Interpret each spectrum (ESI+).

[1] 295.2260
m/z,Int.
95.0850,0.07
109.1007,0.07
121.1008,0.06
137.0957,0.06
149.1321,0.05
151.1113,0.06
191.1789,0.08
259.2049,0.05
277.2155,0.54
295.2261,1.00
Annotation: The ion is C18H31O3+. Confidence 1.00. It comes off at 539 s.
Assigned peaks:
- m/z 295.2261 C18H31O3+ (precursor)
- m/z 277.2155 C18H29O2+ loss of H2O
- m/z 259.2049 C18H27O+ loss of 2 H2O
- m/z 191.1789 C14H23+ loss of C4H8O3
- m/z 151.1113 C10H15O+ loss of C8H16O2
- m/z 149.1321 C11H17+ loss of C7H14O3
- m/z 137.0957 C9H13O+ loss of C9H18O2
- m/z 121.1008 C9H13+ loss of C9H18O3
- m/z 109.1007 C8H13+ loss of C10H18O3
- m/z 95.0850 C7H11+

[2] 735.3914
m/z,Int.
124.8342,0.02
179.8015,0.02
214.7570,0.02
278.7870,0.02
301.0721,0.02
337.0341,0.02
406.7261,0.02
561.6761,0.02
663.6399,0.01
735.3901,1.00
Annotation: Not annotated. It comes off at 710 s.

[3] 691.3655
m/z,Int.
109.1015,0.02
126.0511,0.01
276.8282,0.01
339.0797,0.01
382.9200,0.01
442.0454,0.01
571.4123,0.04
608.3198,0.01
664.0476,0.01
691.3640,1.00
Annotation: Unknown. It comes off at 709 s.

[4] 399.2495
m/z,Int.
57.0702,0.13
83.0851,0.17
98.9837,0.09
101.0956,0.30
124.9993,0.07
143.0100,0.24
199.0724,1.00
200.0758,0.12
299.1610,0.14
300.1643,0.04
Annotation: Tentative: Tri(butoxyethyl)phosphate (C18H39O7P, [M+H]+), CCCCOCCOP(=O)(OCCOCCCC)OCCOCCCC, or a close isomer. Belongs to Organic phosphoric acids and derivatives. It comes off at 573 s.
Assigned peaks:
- m/z 299.1610 C12H28O6P+ loss of C6H12O
- m/z 199.0724 C6H16O5P+
- m/z 143.0100 C2H8O5P+
- m/z 124.9993 C2H6O4P+
- m/z 101.0956 C6H13O+
- m/z 98.9837 H4O4P+
- m/z 83.0851 C6H11+
- m/z 57.0702 C4H9+

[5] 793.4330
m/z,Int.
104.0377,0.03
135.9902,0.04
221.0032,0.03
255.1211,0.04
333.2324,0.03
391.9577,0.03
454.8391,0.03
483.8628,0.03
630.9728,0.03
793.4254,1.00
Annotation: No confident match or formula. It comes off at 713 s.

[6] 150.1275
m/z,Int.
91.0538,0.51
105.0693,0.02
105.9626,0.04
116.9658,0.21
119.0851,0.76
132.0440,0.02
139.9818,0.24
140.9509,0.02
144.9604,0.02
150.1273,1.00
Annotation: The ion is C10H16N+. Confidence 1.00. It comes off at 880 s.
Assigned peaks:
- m/z 150.1273 C10H16N+ (precursor)
- m/z 119.0851 C9H11+ loss of CH5N
- m/z 91.0538 C7H7+ loss of C3H9N

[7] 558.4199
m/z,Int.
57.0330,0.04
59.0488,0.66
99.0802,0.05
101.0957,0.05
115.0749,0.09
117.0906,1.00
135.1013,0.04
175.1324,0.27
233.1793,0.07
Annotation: C27H56O10, seen as [M+NH4]+; assigned to PPG (9), CC(O)COC(C)COC(C)COC(C)COC(C)COC(C)COC(C)COC(C)COC(C)CO. Class: Organooxygen compounds. Confidence 0.95. It comes off at 465 s.
Assigned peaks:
- m/z 175.1324 C9H19O3+
- m/z 135.1013 C6H15O3+
- m/z 117.0906 C6H13O2+
- m/z 115.0749 C6H11O2+
- m/z 101.0957 C6H13O+
- m/z 99.0802 C6H11O+
- m/z 59.0488 C3H7O+
- m/z 57.0330 C3H5O+
Candidates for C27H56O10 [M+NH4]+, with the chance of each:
- 0.95 PPG (9), CC(O)COC(C)COC(C)COC(C)COC(C)COC(C)COC(C)COC(C)COC(C)CO
- 0.05 none of these

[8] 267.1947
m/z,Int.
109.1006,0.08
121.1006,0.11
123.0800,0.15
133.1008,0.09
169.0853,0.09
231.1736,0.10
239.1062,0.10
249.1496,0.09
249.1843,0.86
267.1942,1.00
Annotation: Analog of FA 18:2;O; mass difference -30.0470, -C2H6. That gives C16H26O3 ([M+H]+). Treat the relationship as a lead only. It comes off at 483 s.
Assigned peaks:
- m/z 267.1942 C16H27O3+ (precursor)
- m/z 249.1843 C16H25O2+ loss of H2O
- m/z 231.1736 C16H23O+ loss of 2 H2O
- m/z 133.1008 C10H13+ loss of C6H14O3
- m/z 123.0800 C8H11O+ loss of C8H16O2
- m/z 121.1006 C9H13+ loss of C7H14O3
- m/z 109.1006 C8H13+ loss of C8H14O3

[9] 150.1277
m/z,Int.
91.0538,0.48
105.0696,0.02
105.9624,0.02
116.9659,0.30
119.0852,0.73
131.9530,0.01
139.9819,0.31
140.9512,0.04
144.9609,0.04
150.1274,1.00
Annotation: The ion is C10H16N+. Class: Benzene and substituted derivatives. Confidence 1.00. It comes off at 867 s.
Assigned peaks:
- m/z 150.1274 C10H16N+ (precursor)
- m/z 119.0852 C9H11+ loss of CH5N
- m/z 91.0538 C7H7+ loss of C3H9N

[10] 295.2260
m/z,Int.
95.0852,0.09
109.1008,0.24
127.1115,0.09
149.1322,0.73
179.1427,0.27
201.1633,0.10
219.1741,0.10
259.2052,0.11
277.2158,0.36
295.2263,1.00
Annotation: The ion is C18H31O3+. Confidence 1.00. It comes off at 547 s.
Assigned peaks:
- m/z 295.2263 C18H31O3+ (precursor)
- m/z 277.2158 C18H29O2+ loss of H2O
- m/z 259.2052 C18H27O+ loss of 2 H2O
- m/z 219.1741 C15H23O+ loss of C3H8O2
- m/z 201.1633 C15H21+ loss of C3H10O3
- m/z 179.1427 C12H19O+ loss of C6H12O2
- m/z 149.1322 C11H17+ loss of C7H14O3
- m/z 127.1115 C8H15O+ loss of C10H16O2
- m/z 109.1008 C8H13+ loss of C10H18O3
- m/z 95.0852 C7H11+

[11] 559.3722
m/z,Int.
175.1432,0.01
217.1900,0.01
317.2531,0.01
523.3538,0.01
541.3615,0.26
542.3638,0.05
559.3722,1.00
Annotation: Ion formula probably C32H51N2O6+. Confidence 0.57. It comes off at 416 s.
Assigned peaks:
- m/z 559.3722 C32H51N2O6+ (precursor)
- m/z 541.3615 C32H49N2O5+ loss of H2O
Candidates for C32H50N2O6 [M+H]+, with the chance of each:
- 0.12 CC1CC(C)CC(C)C(O)C(C#N)=CC=CCC(C2CCCC2C(=O)N2CCOCC2)OC(=O)CC(O)C(C)C1
- 0.04 CC1(C)CC(C(CC(=O)O)NC(=O)CON=C2C=C3CCC4C(CCC5(C)C4CCC5(C)O)C3(C)CC2)CCO1
- 0.84 none of these

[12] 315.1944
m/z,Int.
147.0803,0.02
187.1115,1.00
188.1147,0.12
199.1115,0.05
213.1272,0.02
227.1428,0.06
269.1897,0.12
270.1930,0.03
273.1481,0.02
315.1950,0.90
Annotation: Putatively 1,4a-dimethyl-9-oxo-7-propan-2-yl-3,4,10,10a-tetrahydro-2H-phenanthrene-1-carboxylic acid (C20H26O3, [M+H]+): CC(C)c1ccc2c(c1)C(=O)CC1C(C)(C(=O)O)CCCC21C. Class: Lipids and lipid-like molecules / Prenol lipids. It comes off at 548 s.
Assigned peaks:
- m/z 315.1950 C20H27O3+ (precursor)
- m/z 273.1481 C17H21O3+ loss of C3H6
- m/z 269.1897 C19H25O+ loss of CH2O2
- m/z 227.1428 C16H19O+ loss of C4H8O2
- m/z 213.1272 C15H17O+ loss of C5H10O2
- m/z 199.1115 C14H15O+ loss of C6H12O2
- m/z 187.1115 C13H15O+ loss of C7H12O2
- m/z 147.0803 C10H11O+ loss of C10H16O2

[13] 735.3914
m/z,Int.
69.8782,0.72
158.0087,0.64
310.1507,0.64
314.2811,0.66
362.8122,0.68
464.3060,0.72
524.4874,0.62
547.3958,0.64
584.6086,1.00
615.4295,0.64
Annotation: Unassigned. It comes off at 717 s.

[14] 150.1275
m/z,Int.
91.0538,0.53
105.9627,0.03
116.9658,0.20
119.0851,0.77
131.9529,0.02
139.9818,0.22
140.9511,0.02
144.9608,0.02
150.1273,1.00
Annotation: The ion is C10H16N+. Class: Benzene and substituted derivatives. Confidence 1.00. It comes off at 881 s.
Assigned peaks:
- m/z 150.1273 C10H16N+ (precursor)
- m/z 119.0851 C9H11+ loss of CH5N
- m/z 91.0538 C7H7+ loss of C3H9N

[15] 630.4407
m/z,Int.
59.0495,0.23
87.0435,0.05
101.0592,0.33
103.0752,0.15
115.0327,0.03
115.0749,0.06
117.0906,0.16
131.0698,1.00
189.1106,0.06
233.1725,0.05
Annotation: Ion C30H64NO12+, likely [M+NH4]+ of C30H60O12; structure open. Confidence 0.91. It comes off at 502 s.
Assigned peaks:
- m/z 189.1106 C9H17O4+
- m/z 131.0698 C6H11O3+
- m/z 117.0906 C6H13O2+
- m/z 115.0749 C6H11O2+
- m/z 103.0752 C5H11O2+
- m/z 101.0592 C5H9O2+
- m/z 87.0435 C4H7O2+
- m/z 59.0495 C3H7O+
Candidates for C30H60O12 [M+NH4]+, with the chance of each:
- 0.11 CC(O)COC(C)COC(C)COC(C)COC(C)COC(C)COC(C)COC(C)COC(C)COC(C)C(=O)O (in silico)
- 0.04 CC(O)COC(C)COC(C)COC(C)COC(C)COC(C)COC(C)COC(C)COC(C)COCCC(=O)O
- 0.85 none of these

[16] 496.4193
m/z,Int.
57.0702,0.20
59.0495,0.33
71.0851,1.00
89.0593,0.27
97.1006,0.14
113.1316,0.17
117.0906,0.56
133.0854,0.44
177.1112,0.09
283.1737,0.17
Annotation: Ion C26H58NO7+, likely [M+NH4]+ of C26H54O7; structure open. Class: Organooxygen compounds. Confidence 0.96. It comes off at 635 s.
Assigned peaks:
- m/z 283.1737 C12H27O7+
- m/z 117.0906 C6H13O2+
- m/z 113.1316 C8H17+
- m/z 97.1006 C7H13+
- m/z 71.0851 C5H11+
- m/z 59.0495 C3H7O+
- m/z 57.0702 C4H9+
Candidates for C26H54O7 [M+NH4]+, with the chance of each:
- 0.24 3,6,9,12,15,18-Hexaoxadotriacontan-1-ol, CCCCCCCCCCCCCCOCCOCCOCCOCCOCCOCCO
- 0.76 none of these

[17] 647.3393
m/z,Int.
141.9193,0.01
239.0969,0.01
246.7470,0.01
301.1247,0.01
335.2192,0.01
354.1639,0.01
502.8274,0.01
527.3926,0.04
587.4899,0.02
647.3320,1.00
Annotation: No confident match or formula. It comes off at 707 s.

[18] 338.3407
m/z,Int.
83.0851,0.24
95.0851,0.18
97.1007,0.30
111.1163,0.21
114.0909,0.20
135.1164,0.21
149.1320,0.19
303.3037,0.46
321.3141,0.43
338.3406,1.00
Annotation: Lipid FA 22:1 amide (C22H43NO, [M+H]+), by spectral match. It comes off at 691 s.
Assigned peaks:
- m/z 338.3406 C22H44NO+ (precursor)
- m/z 321.3141 C22H41O+ loss of NH3
- m/z 303.3037 C22H39+ loss of H2O + NH3
- m/z 149.1320 C11H17+ loss of C11H27NO
- m/z 135.1164 C10H15+
- m/z 114.0909 C6H12NO+
- m/z 111.1163 C8H15+
- m/z 97.1007 C7H13+
- m/z 95.0851 C7H11+
- m/z 83.0851 C6H11+

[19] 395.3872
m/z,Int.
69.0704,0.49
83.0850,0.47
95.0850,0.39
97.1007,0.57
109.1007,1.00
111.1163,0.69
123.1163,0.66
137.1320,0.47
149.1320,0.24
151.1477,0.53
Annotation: Ion C26H51O2+, likely [M+H]+ of C26H50O2; structure open. Confidence 0.80. It comes off at 677 s.
Assigned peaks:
- m/z 151.1477 C11H19+
- m/z 149.1320 C11H17+
- m/z 137.1320 C10H17+
- m/z 123.1163 C9H15+
- m/z 111.1163 C8H15+
- m/z 109.1007 C8H13+
- m/z 97.1007 C7H13+
- m/z 95.0850 C7H11+
- m/z 83.0850 C6H11+
- m/z 69.0704 C5H9+

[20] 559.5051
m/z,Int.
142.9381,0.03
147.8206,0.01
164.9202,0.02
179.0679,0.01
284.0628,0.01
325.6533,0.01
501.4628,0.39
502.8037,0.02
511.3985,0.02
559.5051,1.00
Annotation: Unassigned. It comes off at 758 s.

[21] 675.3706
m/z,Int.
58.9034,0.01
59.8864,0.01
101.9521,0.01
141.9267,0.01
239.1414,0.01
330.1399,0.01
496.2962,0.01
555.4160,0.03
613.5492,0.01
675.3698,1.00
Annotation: Not annotated. It comes off at 736 s.

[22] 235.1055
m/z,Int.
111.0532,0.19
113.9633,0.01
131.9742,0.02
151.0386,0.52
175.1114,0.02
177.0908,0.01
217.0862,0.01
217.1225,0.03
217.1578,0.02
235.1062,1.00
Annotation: Unknown. It comes off at 871 s.

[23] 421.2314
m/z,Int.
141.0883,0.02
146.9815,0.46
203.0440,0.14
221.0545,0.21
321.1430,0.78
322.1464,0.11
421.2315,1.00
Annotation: Ion C18H39NaO7P+, likely [M+Na]+ of C18H39O7P; structure open. Class: Organic phosphoric acids and derivatives. Confidence 1.00. It comes off at 574 s.
Assigned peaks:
- m/z 421.2315 C18H39NaO7P+ (precursor)
- m/z 321.1430 C12H27NaO6P+ loss of C6H12O
- m/z 221.0545 C6H15NaO5P+
- m/z 203.0440 C6H13NaO4P+
- m/z 146.9815 C2H5NaO4P+
Candidates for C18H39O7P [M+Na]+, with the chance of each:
- 0.17 Tri(butoxyethyl)phosphate, CCCCOCCOP(=O)(OCCOCCCC)OCCOCCCC
- 0.83 none of these

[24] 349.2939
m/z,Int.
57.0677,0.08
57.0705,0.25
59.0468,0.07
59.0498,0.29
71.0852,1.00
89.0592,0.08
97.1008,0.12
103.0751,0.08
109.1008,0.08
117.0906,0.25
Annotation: Ion C19H41O5+, likely [M+H]+ of C19H40O5; structure open. Class: Organooxygen compounds. Confidence 0.97. It comes off at 587 s.
Assigned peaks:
- m/z 117.0906 C6H13O2+
- m/z 109.1008 C8H13+
- m/z 103.0751 C5H11O2+
- m/z 97.1008 C7H13+
- m/z 71.0852 C5H11+
- m/z 59.0498 C3H7O+
- m/z 57.0705 C4H9+

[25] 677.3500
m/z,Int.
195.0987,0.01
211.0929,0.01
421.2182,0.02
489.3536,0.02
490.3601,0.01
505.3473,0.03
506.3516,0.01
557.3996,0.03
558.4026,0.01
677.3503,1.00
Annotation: Unknown. It comes off at 679 s.

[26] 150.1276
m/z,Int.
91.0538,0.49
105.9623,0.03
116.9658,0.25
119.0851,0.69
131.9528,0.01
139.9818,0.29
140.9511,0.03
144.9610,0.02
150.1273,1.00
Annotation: The ion is C10H16N+. Class: Benzene and substituted derivatives. Confidence 1.00. It comes off at 868 s.
Assigned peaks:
- m/z 150.1273 C10H16N+ (precursor)
- m/z 119.0851 C9H11+ loss of CH5N
- m/z 91.0538 C7H7+ loss of C3H9N

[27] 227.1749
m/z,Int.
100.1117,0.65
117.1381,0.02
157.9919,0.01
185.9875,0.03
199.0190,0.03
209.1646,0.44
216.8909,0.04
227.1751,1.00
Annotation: The ion is C12H23N2O2+. Confidence 1.00. It comes off at 861 s.
Assigned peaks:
- m/z 227.1751 C12H23N2O2+ (precursor)
- m/z 209.1646 C12H21N2O+ loss of H2O
- m/z 100.1117 C6H14N+ loss of C6H9NO2

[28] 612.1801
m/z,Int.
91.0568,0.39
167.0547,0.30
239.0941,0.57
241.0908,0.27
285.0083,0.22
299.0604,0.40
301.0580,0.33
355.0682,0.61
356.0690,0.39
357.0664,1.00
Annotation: Not annotated. It comes off at 820 s.

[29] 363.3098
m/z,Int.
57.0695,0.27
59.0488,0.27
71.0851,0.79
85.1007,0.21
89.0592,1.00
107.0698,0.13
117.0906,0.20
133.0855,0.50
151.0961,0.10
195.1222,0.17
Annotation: Ion C20H43O5+, likely [M+H]+ of C20H42O5; structure open. Class: Organooxygen compounds. Confidence 0.97. It comes off at 607 s.
Assigned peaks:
- m/z 195.1222 C8H19O5+ loss of C12H24
- m/z 151.0961 C6H15O4+
- m/z 117.0906 C6H13O2+
- m/z 107.0698 C4H11O3+
- m/z 85.1007 C6H13+
- m/z 71.0851 C5H11+
- m/z 59.0488 C3H7O+
- m/z 57.0695 C4H9+
Candidates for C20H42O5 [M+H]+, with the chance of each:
- 0.17 CCCCC(CC)COCC(C)OCC(C)OCC(C)OCC(C)O
- 0.14 CCCCCCCCOCC(C)OCC(C)OCC(C)OCC(C)O
- 0.07 3,6,9,12-Tetraoxatetracosan-1-ol, CCCCCCCCCCCCOCCOCCOCCOCCO
- 0.04 2-[2-[2-(2-octoxypropoxy)propoxy]propoxy]propan-1-ol, CCCCCCCCOC(C)COC(C)COC(C)COC(C)CO
- 0.03 CCCCC(CC)COC(C)COC(C)COC(C)COC(C)CO
- 0.55 none of these

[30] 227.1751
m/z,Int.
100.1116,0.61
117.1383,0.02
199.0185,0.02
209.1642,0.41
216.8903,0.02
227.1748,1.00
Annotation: The ion is C12H23N2O2+. Confidence 1.00. It comes off at 876 s.
Assigned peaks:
- m/z 227.1748 C12H23N2O2+ (precursor)
- m/z 209.1642 C12H21N2O+ loss of H2O
- m/z 100.1116 C6H14N+ loss of C6H9NO2

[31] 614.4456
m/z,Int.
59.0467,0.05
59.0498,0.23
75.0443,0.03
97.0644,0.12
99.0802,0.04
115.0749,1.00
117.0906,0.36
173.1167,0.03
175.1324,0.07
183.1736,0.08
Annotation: Ion C30H64NO11+, likely [M+NH4]+ of C30H60O11; structure open. Class: Organooxygen compounds. Confidence 0.93. It comes off at 514 s.
Assigned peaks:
- m/z 183.1736 C12H23O+
- m/z 175.1324 C9H19O3+
- m/z 117.0906 C6H13O2+
- m/z 115.0749 C6H11O2+
- m/z 99.0802 C6H11O+
- m/z 97.0644 C6H9O+
- m/z 59.0498 C3H7O+
Candidates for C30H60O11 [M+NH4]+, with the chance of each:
- 0.13 CC(O)COC(C)COC(C)COC(C)COC(C)COC(C)COC(C)COC(C)COC(C)COCC1CO1 (in silico)
- 0.87 none of these

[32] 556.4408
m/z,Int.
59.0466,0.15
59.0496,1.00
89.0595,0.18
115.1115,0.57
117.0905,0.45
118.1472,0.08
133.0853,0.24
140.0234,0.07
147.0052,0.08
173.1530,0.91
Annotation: Ion C28H62NO9+, likely [M+NH4]+ of C28H58O9; structure open. Class: Organooxygen compounds. Confidence 0.97. It comes off at 589 s.
Assigned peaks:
- m/z 173.1530 C10H21O2+
- m/z 133.0853 C6H13O3+
- m/z 117.0905 C6H13O2+
- m/z 115.1115 C7H15O+
- m/z 89.0595 C4H9O2+
- m/z 59.0496 C3H7O+
Candidates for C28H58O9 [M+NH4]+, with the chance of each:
- 0.30 Octaethylene glycol monododecyl ether, CCCCCCCCCCCCOCCOCCOCCOCCOCCOCCOCCOCCO
- 0.05 CCCCCCOCCOCCOCCOCCOCCOCCOCCOCCOCCCCCC
- 0.03 CCCCOCC(C)OCC(C)OCC(C)OCC(C)OCC(C)OCC(C)OCC(C)OCC(C)O
- 0.62 none of these

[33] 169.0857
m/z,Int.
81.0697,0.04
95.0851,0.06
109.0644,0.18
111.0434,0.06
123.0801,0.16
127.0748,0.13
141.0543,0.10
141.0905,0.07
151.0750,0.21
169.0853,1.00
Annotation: Ion C9H13O3+, likely [M+H]+ of C9H12O3; structure open. Confidence 0.84. It comes off at 876 s.
Assigned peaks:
- m/z 169.0853 C9H13O3+ (precursor)
- m/z 151.0750 C9H11O2+ loss of H2O
- m/z 141.0905 C8H13O2+ loss of CO
- m/z 141.0543 C7H9O3+ loss of C2H4
- m/z 127.0748 C7H11O2+ loss of C2H2O
- m/z 123.0801 C8H11O+ loss of CH2O2
- m/z 111.0434 C6H7O2+ loss of C3H6O
- m/z 109.0644 C7H9O+ loss of C2H4O2
- m/z 95.0851 C7H11+ loss of C2H2O3
- m/z 81.0697 C6H9+ loss of C3H4O3
Candidates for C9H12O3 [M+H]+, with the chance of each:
- 0.11 3-methyl-2-(3-oxobutyl)-2H-furan-5-one, CC(=O)CCC1OC(=O)C=C1C
- 0.04 3,5-dimethyl-5-(2-oxopropyl)furan-2-one, CC(=O)CC1(C)C=C(C)C(=O)O1
- 0.03 8-oxaspiro[4.5]decane-7,9-dione, O=C1CC2(CCCC2)CC(=O)O1
- 0.82 none of these

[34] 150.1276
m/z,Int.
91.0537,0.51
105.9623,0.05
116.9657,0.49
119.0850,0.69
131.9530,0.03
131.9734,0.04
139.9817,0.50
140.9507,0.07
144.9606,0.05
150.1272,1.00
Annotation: The ion is C10H16N+. Class: Benzene and substituted derivatives. Confidence 1.00. It comes off at 857 s.
Assigned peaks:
- m/z 150.1272 C10H16N+ (precursor)
- m/z 119.0850 C9H11+ loss of CH5N
- m/z 91.0537 C7H7+ loss of C3H9N

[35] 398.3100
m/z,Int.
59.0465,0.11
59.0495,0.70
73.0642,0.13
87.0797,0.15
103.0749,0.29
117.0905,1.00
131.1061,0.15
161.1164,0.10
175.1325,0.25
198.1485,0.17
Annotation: Ion C19H44NO7+, likely [M+NH4]+ of C19H40O7; structure open. Class: Organooxygen compounds. Confidence 0.91. It comes off at 413 s.
Assigned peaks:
- m/z 198.1485 C11H20NO2+
- m/z 175.1325 C9H19O3+
- m/z 161.1164 C8H17O3+
- m/z 131.1061 C7H15O2+
- m/z 117.0905 C6H13O2+
- m/z 103.0749 C5H11O2+
- m/z 87.0797 C5H11O+
- m/z 73.0642 C4H9O+
- m/z 59.0495 C3H7O+

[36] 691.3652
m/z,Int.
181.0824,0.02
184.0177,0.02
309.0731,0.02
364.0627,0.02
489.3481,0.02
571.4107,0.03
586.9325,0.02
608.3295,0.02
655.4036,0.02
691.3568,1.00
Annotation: Unknown. It comes off at 714 s.

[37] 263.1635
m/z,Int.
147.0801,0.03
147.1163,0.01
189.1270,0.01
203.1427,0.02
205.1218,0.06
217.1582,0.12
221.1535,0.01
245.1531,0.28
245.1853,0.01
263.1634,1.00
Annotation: The ion is C16H23O3+. Confidence 1.00. It comes off at 542 s.
Assigned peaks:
- m/z 263.1634 C16H23O3+ (precursor)
- m/z 245.1531 C16H21O2+ loss of H2O
- m/z 217.1582 C15H21O+ loss of CH2O2
- m/z 205.1218 C13H17O2+ loss of C3H6O
- m/z 203.1427 C14H19O+ loss of C2H4O2
- m/z 189.1270 C13H17O+ loss of C3H6O2
- m/z 147.0801 C10H11O+ loss of C6H12O2

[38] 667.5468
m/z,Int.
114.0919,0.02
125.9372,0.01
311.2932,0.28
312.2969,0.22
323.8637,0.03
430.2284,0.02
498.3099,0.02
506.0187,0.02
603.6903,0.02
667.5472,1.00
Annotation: Unknown. It comes off at 762 s.

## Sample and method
Source given for the study: environmental samples
Instrument: LTQ Orbitrap Elite
Material: aerosol
Setting: coastal air
Method: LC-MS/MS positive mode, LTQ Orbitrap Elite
Latitude and longitude as deposited: 32.58 N, 117.13 W
Site: Imperial Beach
Title: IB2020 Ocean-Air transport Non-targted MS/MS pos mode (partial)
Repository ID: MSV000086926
